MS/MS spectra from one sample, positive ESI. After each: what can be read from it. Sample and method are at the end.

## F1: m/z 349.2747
191.1431;3
303.2681;22 (C21H35O+ (CH2O2 lost))
331.2631;100 (C22H35O2+ (H2O lost))
349.2733;12 (C22H37O3+ precursor)
Annotation: Ion formula C22H37O3+; adduct and structure open. Elutes at 5.9 min.
Candidates for C22H36O3 [M+H]+, with the chance of each: CC=Cc1oc(CCCCCCCCCCCCC(=O)O)c(C)c1C (in silico) 6%; CCCC=Cc1oc(CCCCCCCCCCC(=O)O)c(C)c1C 6%; something else 88%

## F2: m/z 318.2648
79.0549;5 (C6H7+)
81.0705;10 (C6H9+)
83.0861;41 (C6H11+)
85.1018;9 (C6H13+)
93.0704;8 (C7H9+)
95.0860;30 (C7H11+)
97.1016;12 (C7H13+)
105.0702;8 (C8H9+)
107.0856;5 (C8H11+)
109.1015;6 (C8H13+)
113.0964;17 (C7H13O+)
115.1120;23 (C7H15O+)
117.0700;6 (C9H9+)
119.0857;5 (C9H11+ (C8H25NO4 lost))
121.1014;11 (C9H13+ (C8H23NO4 lost))
123.0806;11 (C8H11O+ (C9H25NO3 lost))
125.0962;10 (C8H13O+ (C9H23NO3 lost))
131.0857;6 (C10H11+ (C7H25NO4 lost))
133.1011;6 (C10H13+ (C7H23NO4 lost))
141.0910;40 (C8H13O2+ (C9H23NO2 lost))
145.1011;5 (C11H13+ (C6H23NO4 lost))
145.1220;5 (C8H17O2+ (C9H19NO2 lost))
155.1067;8 (C9H15O2+ (C8H21NO2 lost))
159.1016;25 (C8H15O3+ (C9H21NO lost))
159.1165;5 (C12H15+ (C5H21NO4 lost))
173.1174;42 (C9H17O3+ (C8H19NO lost))
173.1324;6 (C13H17+ (C4H19NO4 lost))
189.1124;8 (C9H17O4+ (C8H19N lost))
203.1273;10 (C10H19O4+ (C7H17N lost))
205.1947;4 (C15H25+ (C2H11NO4 lost))
233.1895;9 (C16H25O+ (CH11NO3 lost))
251.2005;100 (C16H27O2+ (CH9NO2 lost))
269.2109;39 (C16H29O3+ (CH7NO lost))
283.2270;15 (C17H31O3+ (H2O + NH3 lost))
300.2039;5
301.2416;9
Annotation: Ion C17H36NO4+, likely [M+NH4]+ of C17H32O4; structure open. Elutes at 5.9 min.
Candidates for C17H32O4 [M+NH4]+, with the chance of each: 16-methoxy-16-oxohexadecanoic acid, COC(=O)CCCCCCCCCCCCCCC(=O)O 18%; something else 82%

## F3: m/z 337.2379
79.0549;26 (C6H7+)
81.0341;12
81.0705;46 (C6H9+)
91.0548;26 (C7H7+)
93.0704;40 (C7H9+)
95.0497;17 (C6H7O+)
95.0860;36 (C7H11+)
105.0702;24 (C8H9+)
107.0859;28 (C8H11+)
109.1015;15 (C8H13+)
117.0701;23 (C9H9+)
119.0858;24 (C9H11+)
121.0652;21 (C8H9O+)
121.1014;25 (C9H13+)
131.0856;29 (C10H11+)
133.1012;29 (C10H13+)
135.0806;30 (C9H11O+)
135.1166;14 (C10H15+)
145.1010;22 (C11H13+ (C9H20O4 lost))
147.0803;13
147.1169;12 (C11H15+ (C9H18O4 lost))
149.0960;20 (C10H13O+ (C10H20O3 lost))
149.1325;13 (C11H17+ (C9H16O4 lost))
151.1118;63 (C10H15O+ (C10H18O3 lost))
153.0910;37
159.1165;12 (C12H15+ (C8H18O4 lost))
161.0959;15 (C11H13O+ (C9H20O3 lost))
167.1433;17
171.1167;13 (C13H15+ (C7H18O4 lost))
191.1431;27 (C13H19O+ (C7H14O3 lost))
217.1590;16
283.2048;26 (C20H27O+ (3 H2O lost))
301.2161;84 (C20H29O2+ (2 H2O lost))
302.2208;15
319.2259;92 (C20H31O3+ (H2O lost))
337.2356;100 (C20H33O4+ precursor)
Annotation: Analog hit: FA 18:2;O3 | [M+H-H2O]+ | delta +26.0157 | +C2H2. Ion formula C20H33O4+. The scaffold is a hypothesis. Elutes at 5.9 min.

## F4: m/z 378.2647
79.0548;49 (C6H7+)
81.0705;39 (C6H9+)
91.0547;61 (C7H7+)
93.0704;54 (C7H9+)
95.0496;18 (C6H7O+)
95.0860;42 (C7H11+)
105.0703;39 (C8H9+)
107.0494;17 (C7H7O+)
107.0859;25 (C8H11+)
109.1015;29 (C8H13+)
117.0701;47 (C9H9+)
119.0857;42 (C9H11+)
121.1014;30 (C9H13+)
129.0700;53 (C10H9+)
131.0856;100 (C10H11+)
133.1012;35 (C10H13+)
135.0804;13 (C9H11O+)
141.0698;27 (C11H9+)
143.0855;37 (C11H11+)
145.1012;61 (C11H13+)
147.0804;48 (C10H11O+)
155.0855;29 (C12H11+)
157.1011;28 (C12H13+)
159.0805;24 (C11H11O+)
159.1168;28 (C12H15+)
161.0961;16 (C11H13O+)
169.1011;52 (C13H13+)
171.1167;24 (C13H15+)
173.0960;33 (C12H13O+)
181.1012;15 (C14H13+ (C8H23NO4 lost))
183.1168;16 (C14H15+ (C8H21NO4 lost))
185.0961;16 (C13H13O+ (C9H23NO3 lost))
187.1117;33 (C13H15O+ (C9H21NO3 lost))
191.1066;42 (C12H15O2+ (C10H21NO2 lost))
197.0962;23 (C14H13O+ (C8H23NO3 lost))
215.1068;46
Annotation: Ion formula C22H36NO4+; adduct and structure open. Elutes at 5.9 min.

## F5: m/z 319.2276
79.0548;16 (C6H7+)
81.0704;34 (C6H9+)
91.0548;18 (C7H7+)
93.0704;30 (C7H9+)
95.0496;14 (C6H7O+)
95.0860;17 (C7H11+)
105.0703;19 (C8H9+)
107.0859;22 (C8H11+)
117.0702;22 (C9H9+)
119.0858;18 (C9H11+)
121.1014;18 (C9H13+ (C11H18O3 lost))
123.1173;10 (C9H15+ (C11H16O3 lost))
131.0856;28 (C10H11+ (C10H20O3 lost))
133.1013;19 (C10H13+ (C10H18O3 lost))
135.0806;18 (C9H11O+ (C11H20O2 lost))
135.1168;14 (C10H15+ (C10H16O3 lost))
143.0855;12 (C11H11+ (C9H20O3 lost))
145.1010;13 (C11H13+ (C9H18O3 lost))
147.0801;11 (C10H11O+ (C10H20O2 lost))
149.0960;16 (C10H13O+ (C10H18O2 lost))
149.1322;11 (C11H17+ (C9H14O3 lost))
151.1122;10 (C10H15O+ (C10H16O2 lost))
157.1016;10 (C12H13+ (C8H18O3 lost))
159.1169;10 (C12H15+ (C8H16O3 lost))
171.1171;10 (C13H15+ (C7H16O3 lost))
189.1641;11 (C14H21+ (C6H10O3 lost))
191.1431;10 (C13H19O+ (C7H12O2 lost))
199.1119;11
199.1484;10 (C15H19+ (C5H12O3 lost))
217.1585;15 (C15H21O+ (C5H10O2 lost))
255.2104;14 (C19H27+ (CH2O2 + H2O lost))
265.1953;11 (C20H25+ (3 H2O lost))
273.2201;11
283.2053;32 (C20H27O+ (2 H2O lost))
301.2159;82 (C20H29O2+ (H2O lost))
319.2266;100 (C20H31O3+ precursor)
Annotation: Ion formula C20H31O3+; adduct and structure open. Elutes at 5.9 min.

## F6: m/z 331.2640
79.0548;2 (C6H7+)
81.0704;5 (C6H9+)
93.0702;4 (C7H9+)
95.0858;4 (C7H11+)
105.0700;4 (C8H9+)
107.0858;3 (C8H11+)
117.0698;2 (C9H9+)
119.0857;6 (C9H11+)
131.0853;3 (C10H11+)
133.1012;7 (C10H13+ (C12H22O2 lost))
135.0805;3 (C9H11O+ (C13H24O lost))
135.1167;5 (C10H15+ (C12H20O2 lost))
145.1012;4 (C11H13+ (C11H22O2 lost))
147.1167;4 (C11H15+ (C11H20O2 lost))
149.0962;3 (C10H13O+ (C12H22O lost))
159.0807;3 (C11H11O+ (C11H24O lost))
159.1167;2 (C12H15+ (C10H20O2 lost))
161.1321;4 (C12H17+ (C10H18O2 lost))
169.1008;3 (C13H13+ (C9H22O2 lost))
173.1325;5 (C13H17+ (C9H18O2 lost))
175.1480;5 (C13H19+ (C9H16O2 lost))
187.1476;3 (C14H19+ (C8H16O2 lost))
189.1637;4 (C14H21+ (C8H14O2 lost))
191.1429;3 (C13H19O+ (C9H16O lost))
203.1791;3 (C15H23+ (C7H12O2 lost))
229.1220;3
253.1941;2 (C19H25+ (C3H10O2 lost))
278.2188;2
281.1903;2
296.2297;3
299.1999;6
303.2680;17 (C21H35O+ (CO lost))
313.1791;4
313.2162;3
313.2520;2 (C22H33O+ (H2O lost))
331.2628;100 (C22H35O2+ precursor)
Annotation: Ion formula C22H35O2+; adduct and structure open. Elutes at 5.9 min.

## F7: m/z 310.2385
79.0548;23 (C6H7+)
81.0705;47 (C6H9+)
91.0547;41 (C7H7+)
93.0704;45 (C7H9+)
95.0860;42 (C7H11+)
105.0700;35 (C8H9+)
107.0860;22 (C8H11+)
109.1016;20 (C8H13+)
111.0443;51 (C6H7O2+ (C12H25NO lost))
117.0701;38 (C9H9+ (C9H23NO3 lost))
119.0856;35 (C9H11+ (C9H21NO3 lost))
121.0647;20 (C8H9O+ (C10H23NO2 lost))
121.1013;19 (C9H13+ (C9H19NO3 lost))
131.0857;70 (C10H11+ (C8H21NO3 lost))
133.1011;26 (C10H13+ (C8H19NO3 lost))
135.0806;21 (C9H11O+ (C9H21NO2 lost))
135.1168;24 (C10H15+ (C8H17NO3 lost))
145.1012;83 (C11H13+ (C7H19NO3 lost))
147.1169;24 (C11H15+ (C7H17NO3 lost))
151.0753;23 (C9H11O2+ (C9H21NO lost))
159.1167;43 (C12H15+ (C6H17NO3 lost))
163.0752;26 (C10H11O2+ (C8H21NO lost))
169.1010;29 (C13H13+ (C5H19NO3 lost))
173.0957;21
173.1325;21
177.0915;23
177.1273;18 (C12H17O+ (C6H15NO2 lost))
183.1174;17
187.1118;22
195.1381;17 (C12H19O2+ (C6H13NO lost))
213.1634;17 (C16H21+ (C2H11NO3 lost))
215.1793;100 (C16H23+ (C2H9NO3 lost))
239.1792;21 (C18H23+ (H9NO3 lost))
257.1899;24 (C18H25O+ (2 H2O + NH3 lost))
275.2005;51 (C18H27O2+ (H2O + NH3 lost))
310.2391;21 (C18H32NO3+ precursor)
Annotation: Ion C18H32NO3+, likely [M+NH4]+ of C18H28O3; structure open. Elutes at 6.0 min.

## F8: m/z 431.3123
81.0704;2
88.0398;2
97.1017;3
106.0502;40 (C3H8NO3+)
116.0345;6 (C4H6NO3+)
145.0608;72 (C5H9N2O3+)
163.0713;8 (C5H11N2O4+)
187.0713;5 (C7H11N2O4+)
233.2261;4 (C17H29+ (C5H14N2O6 lost))
251.2370;4 (C17H31O+ (C5H12N2O5 lost))
280.2633;18 (C18H34NO+ (C4H9NO5 lost))
298.2739;30 (C18H36NO2+ (C4H7NO4 lost))
308.2593;3
326.2689;90 (C19H36NO3+ (C3H7NO3 lost))
395.2905;15 (C22H39N2O4+ (2 H2O lost))
413.3010;100 (C22H41N2O5+ (H2O lost))
431.3132;8 (C22H43N2O6+ precursor)
Annotation: Ion C22H43N2O6+, likely [M+H]+ of C22H42N2O6; structure open. Class: Carboxylic acids and derivatives. Elutes at 6.0 min.
Candidates for C22H42N2O6 [M+H]+, with the chance of each: N-3-hydroxy-13-methyl-hexadecanoyl glycyl-serine, CC(C)CCCCCCCCCCCC(O)CC(=O)NCC(=O)NC(CO)C(=O)O 46%; CCCCCCCCCCCCCCC(O)CC(=O)NCC(=O)NC(CO)C(=O)O (in silico) 4%; something else 50%

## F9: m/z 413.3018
81.0704;5 (C6H9+)
83.0859;3
95.0861;6 (C7H11+)
107.0860;3
109.0132;3
116.0345;9 (C4H6NO3+)
121.1012;4 (C9H13+)
140.0178;6
145.0609;100 (C5H9N2O3+)
158.0276;15
187.0714;6 (C7H11N2O4+)
235.0954;3
280.2632;6 (C18H34NO+ (C4H7NO4 lost))
308.2570;7
315.8385;5
315.8685;5
315.9098;3
331.1598;3
349.1689;5
395.2524;3
395.2931;23
413.3031;81 (C22H41N2O5+ precursor)
Annotation: Ion formula C22H41N2O5+; adduct and structure open. Another ion of the same compound would help confirm this. Elutes at 6.0 min.

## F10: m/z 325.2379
79.0547;5 (C6H7+)
81.0706;14 (C6H9+)
83.0860;9 (C6H11+)
91.0547;14
93.0704;9 (C7H9+)
95.0860;15 (C7H11+)
99.0809;44 (C6H11O+)
105.0704;9 (C8H9+)
109.1015;8 (C8H13+)
121.1015;8 (C9H13+)
125.0602;8
131.0857;7 (C10H11+ (C9H22O4 lost))
133.1012;14 (C10H13+ (C9H20O4 lost))
135.1168;9 (C10H15+ (C9H18O4 lost))
145.1014;5 (C11H13+ (C8H20O4 lost))
147.1170;31 (C11H15+ (C8H18O4 lost))
149.1324;18 (C11H17+ (C8H16O4 lost))
151.1121;10 (C10H15O+ (C9H18O3 lost))
159.1170;5 (C12H15+ (C7H18O4 lost))
165.1274;6 (C11H17O+ (C8H16O3 lost))
173.1324;5 (C13H17+ (C6H16O4 lost))
177.1276;5 (C12H17O+ (C7H16O3 lost))
181.1221;7 (C11H17O2+ (C8H16O2 lost))
191.1431;6 (C13H19O+ (C6H14O3 lost))
195.1379;12 (C12H19O2+ (C7H14O2 lost))
209.1536;12 (C13H21O2+ (C6H12O2 lost))
223.1694;11 (C14H23O2+ (C5H10O2 lost))
247.2059;15
261.2217;8 (C18H29O+ (CH2O2 + H2O lost))
275.2009;11
279.2317;36 (C18H31O2+ (CH2O2 lost))
289.2163;11 (C19H29O2+ (2 H2O lost))
293.2115;6
307.2272;100 (C19H31O3+ (H2O lost))
307.2604;7
325.2405;56 (C19H33O4+ precursor)
Annotation: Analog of FA 18:2;O; mass difference +27.9949, +CO. That gives C19H32O4 ([M+H]+). Treat the relationship as a lead only. Elutes at 6.0 min.

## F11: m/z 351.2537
79.0548;19 (C6H7+)
81.0705;33 (C6H9+)
91.0547;29 (C7H7+)
93.0704;31 (C7H9+)
95.0860;39 (C7H11+)
97.0653;14 (C6H9O+)
99.0444;10
101.0602;33 (C5H9O2+)
105.0703;30 (C8H9+)
107.0861;23 (C8H11+)
109.1015;24 (C8H13+)
111.0444;15
117.0699;16 (C9H9+)
119.0857;39 (C9H11+)
121.1015;22 (C9H13+)
129.0548;31
131.0856;24 (C10H11+)
133.1013;39 (C10H13+)
135.1168;18 (C10H15+)
137.0600;13
145.1014;17 (C11H13+)
147.1169;24 (C11H15+)
157.1014;10 (C12H13+ (C9H22O4 lost))
159.1169;18 (C12H15+ (C9H20O4 lost))
161.1321;9 (C12H17+ (C9H18O4 lost))
171.1168;11 (C13H15+ (C8H20O4 lost))
173.1324;20 (C13H17+ (C8H18O4 lost))
175.1481;36 (C13H19+ (C8H16O4 lost))
187.1483;10 (C14H19+ (C7H16O4 lost))
189.1637;25
265.1956;11
283.2072;9
301.2170;15
315.2326;14 (C21H31O2+ (2 H2O lost))
333.2418;58 (C21H33O3+ (H2O lost))
351.2530;100 (C21H35O4+ precursor)
Annotation: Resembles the [M+H]+ spectrum of pregnenolone (CC(=O)C1CCC2C3CC=C4CC(O)CCC4(C)C3CCC12C, m/z 317.2475); the precursor differs by +H2O2. Ion C21H35O4+, neutral C21H34O4. The link is tentative. Elutes at 6.1 min.

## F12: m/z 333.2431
79.0548;10 (C6H7+)
81.0705;24 (C6H9+)
91.0549;26 (C7H7+)
93.0704;24 (C7H9+)
95.0861;21 (C7H11+)
101.0601;27 (C5H9O2+)
105.0701;20 (C8H9+)
107.0862;21 (C8H11+)
109.1015;15 (C8H13+)
111.0443;10 (C6H7O2+)
117.0703;10 (C9H9+)
119.0856;29 (C9H11+)
121.1012;18 (C9H13+)
129.0547;40 (C6H9O3+)
131.0858;18 (C10H11+)
133.1014;31 (C10H13+)
135.0804;10 (C9H11O+ (C12H22O2 lost))
135.1170;11 (C10H15+ (C11H18O3 lost))
145.1012;13 (C11H13+ (C10H20O3 lost))
147.1170;20 (C11H15+ (C10H18O3 lost))
149.0966;10 (C10H13O+ (C11H20O2 lost))
149.1327;10 (C11H17+ (C10H16O3 lost))
157.1013;11 (C12H13+ (C9H20O3 lost))
159.1171;17 (C12H15+ (C9H18O3 lost))
171.1171;10 (C13H15+ (C8H18O3 lost))
173.1329;12 (C13H17+ (C8H16O3 lost))
175.1483;40 (C13H19+ (C8H14O3 lost))
189.1638;53 (C14H21+ (C7H12O3 lost))
199.1488;10 (C15H19+ (C6H14O3 lost))
265.1960;16 (C20H25+ (CH8O3 lost))
283.2052;32 (C20H27O+ (CH6O2 lost))
301.2158;33 (C20H29O2+ (CH4O lost))
315.1939;13
315.2321;57 (C21H31O2+ (H2O lost))
315.8520;9
333.2414;100 (C21H33O3+ precursor)
Annotation: Ion formula C21H33O3+; adduct and structure open. May be an in-source fragment of F11. Elutes at 6.1 min.

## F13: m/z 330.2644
76.0399;100 (C2H6NO2+)
81.0704;10 (C6H9+)
83.0861;8 (C6H11+)
85.1017;2
93.0703;4 (C7H9+)
95.0860;6 (C7H11+)
97.0651;3
97.1016;10 (C7H13+)
107.0859;5 (C8H11+)
109.1015;4
111.1169;3
121.1014;14 (C9H13+)
123.1169;4 (C9H15+)
135.1169;12 (C10H15+ (C8H21NO4 lost))
137.1326;4
149.1326;6 (C11H17+ (C7H19NO4 lost))
163.1483;2
219.2108;19 (C16H27+ (C2H9NO4 lost))
237.2210;18 (C16H29O+ (C2H7NO3 lost))
266.2477;3
277.2161;9 (C18H29O2+ (2 H2O + NH3 lost))
295.2261;7 (C18H31O3+ (H2O + NH3 lost))
312.2532;83 (C18H34NO3+ (H2O lost))
313.2383;3
330.2641;23 (C18H36NO4+ precursor)
Annotation: Ion formula C18H36NO4+; adduct and structure open. Class: Carboxylic acids and derivatives. Elutes at 6.1 min.

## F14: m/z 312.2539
76.0399;7
79.0548;16 (C6H7+)
81.0705;38 (C6H9+)
83.0861;10 (C6H11+)
91.0546;6 (C7H7+)
93.0703;27 (C7H9+)
95.0860;28 (C7H11+)
97.1016;16 (C7H13+)
105.0702;8 (C8H9+)
107.0859;33 (C8H11+)
109.1015;38 (C8H13+)
116.0708;73
119.0857;11 (C9H11+ (C9H23NO3 lost))
121.1013;34 (C9H13+ (C9H21NO3 lost))
123.1169;11 (C9H15+ (C9H19NO3 lost))
125.0962;15 (C8H13O+ (C10H21NO2 lost))
131.0856;6 (C10H11+ (C8H23NO3 lost))
133.1012;14 (C10H13+ (C8H21NO3 lost))
135.1168;47 (C10H15+ (C8H19NO3 lost))
145.1012;7 (C11H13+ (C7H21NO3 lost))
147.1169;12 (C11H15+ (C7H19NO3 lost))
149.1325;25 (C11H17+ (C7H17NO3 lost))
155.1065;8 (C9H15O2+ (C9H19NO lost))
159.1168;10 (C12H15+ (C6H19NO3 lost))
161.1325;11 (C12H17+ (C6H17NO3 lost))
163.1479;8 (C12H19+ (C6H15NO3 lost))
173.1172;9 (C9H17O3+ (C9H17N lost))
173.1326;7
175.1481;7
179.1429;23 (C12H19O+ (C6H15NO2 lost))
189.1122;11
241.1951;8 (C18H25+ (H9NO3 lost))
259.2056;19 (C18H27O+ (2 H2O + NH3 lost))
277.2161;100 (C18H29O2+ (H2O + NH3 lost))
295.2265;7 (C18H31O3+ (NH3 lost))
312.2532;39 (C18H34NO3+ precursor)
Annotation: Ion formula C18H34NO3+; adduct and structure open. Co-elutes with F13, which gives this ion as a fragment: possibly formed in the source. Elutes at 6.1 min.

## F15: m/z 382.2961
79.0548;40 (C6H7+)
81.0704;55 (C6H9+)
83.0862;19 (C6H11+)
91.0547;55 (C7H7+)
93.0704;61 (C7H9+)
95.0497;18 (C6H7O+)
95.0860;38 (C7H11+)
105.0702;45 (C8H9+)
107.0859;31 (C8H11+)
117.0701;34 (C9H9+)
119.0858;34 (C9H11+)
121.0652;15 (C8H9O+)
121.1013;33 (C9H13+)
127.0755;17 (C7H11O2+)
129.0700;29 (C10H9+)
131.0856;66 (C10H11+)
133.1011;69 (C10H13+)
135.1167;24 (C10H15+)
143.0857;18 (C11H11+)
145.1013;30 (C11H13+)
147.1169;37 (C11H15+)
157.1012;48 (C12H13+)
159.1167;19 (C12H15+)
161.1323;23 (C12H17+)
163.1116;19 (C11H15O+)
171.1168;46 (C13H15+)
173.1323;15 (C13H17+)
175.1117;37 (C12H15O+)
188.0917;25 (C8H14NO4+ (C14H26 lost))
189.1274;30 (C13H17O+ (C9H23NO3 lost))
193.1223;100 (C12H17O2+ (C10H23NO2 lost))
201.1638;15 (C15H21+ (C7H19NO4 lost))
207.1377;25 (C13H19O2+ (C9H21NO2 lost))
311.2368;25 (C22H31O+ (H9NO3 lost))
329.2472;74 (C22H33O2+ (2 H2O + NH3 lost))
347.2584;32 (C22H35O3+ (H2O + NH3 lost))
Annotation: Best ion formula, uncertain: C22H40NO4+. Elutes at 6.1 min.

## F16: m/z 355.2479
81.0704;4 (C6H9+)
83.0860;3
95.0859;4
109.1015;3
111.0442;4
137.0597;24 (C8H9O2+)
149.1323;2
161.0963;2
161.1326;2
231.2101;3
241.1949;2
259.2056;8 (C18H27O+ (C2H8O4 lost))
263.1643;2
277.1805;2
277.2159;9 (C18H29O2+ (C2H6O3 lost))
281.1752;3
305.2109;100 (C19H29O3+ (CH6O2 lost))
320.2310;3
323.2216;27 (C19H31O4+ (CH4O lost))
Annotation: Ion C20H35O5+, likely [M+H]+ of C20H34O5; structure open. Elutes at 6.2 min.

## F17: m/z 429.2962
88.0398;2
102.0554;18 (C4H8NO2+)
116.0346;4
148.0604;100 (C5H10NO4+)
254.2477;7 (C16H32NO+ (C6H9NO5 lost))
282.2426;49 (C17H32NO2+ (C5H9NO4 lost))
429.2955;3 (C22H41N2O6+ precursor)
Annotation: Ion C22H41N2O6+, likely [M+H]+ of C22H40N2O6; structure open. Class: Carboxylic acids and derivatives. Elutes at 6.2 min.

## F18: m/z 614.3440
86.0970;20 (C5H12N+)
91.0547;28 (C7H7+)
164.1070;100 (C10H14NO+)
208.0966;8 (C11H14NO3+)
220.1326;3
222.1488;93 (C13H20NO2+)
236.0918;3
254.1544;4
265.1546;15 (C14H21N2O3+)
275.1385;9 (C15H19N2O3+)
293.1492;16 (C15H21N2O4+)
323.1964;23 (C17H27N2O4+)
333.1808;5 (C18H25N2O4+)
337.1396;4 (C16H21N2O6+)
388.2228;18 (C21H30N3O4+)
406.2368;3
432.2138;5 (C22H30N3O6+ (C11H18O2 lost))
450.2216;3
496.2813;4
514.2914;74 (C28H40N3O6+ (C5H8O2 lost))
540.2714;5 (C29H38N3O7+ (C4H10O lost))
596.3323;4 (C33H46N3O7+ (H2O lost))
Annotation: Ion C33H48N3O8+, likely [M+H]+ of C33H47N3O8; structure open. Elutes at 6.2 min.

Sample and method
Organism: Rivularia
Instrument: Q Exactive
Study design: Native metabolomics screen of a marine Rivularia cyanobacteria extract and its fractions for chymotrypsin-binding protease inhibitors. Purified compounds and SPE fractions were analysed by LC-MS/MS.
Sample: method: metabolomics LC-MS/MS, positive mode, Q Exactive
Data set: Native Metabolomics Protease Inhibitor Screening of Cyanobacteria Extracts
MassIVE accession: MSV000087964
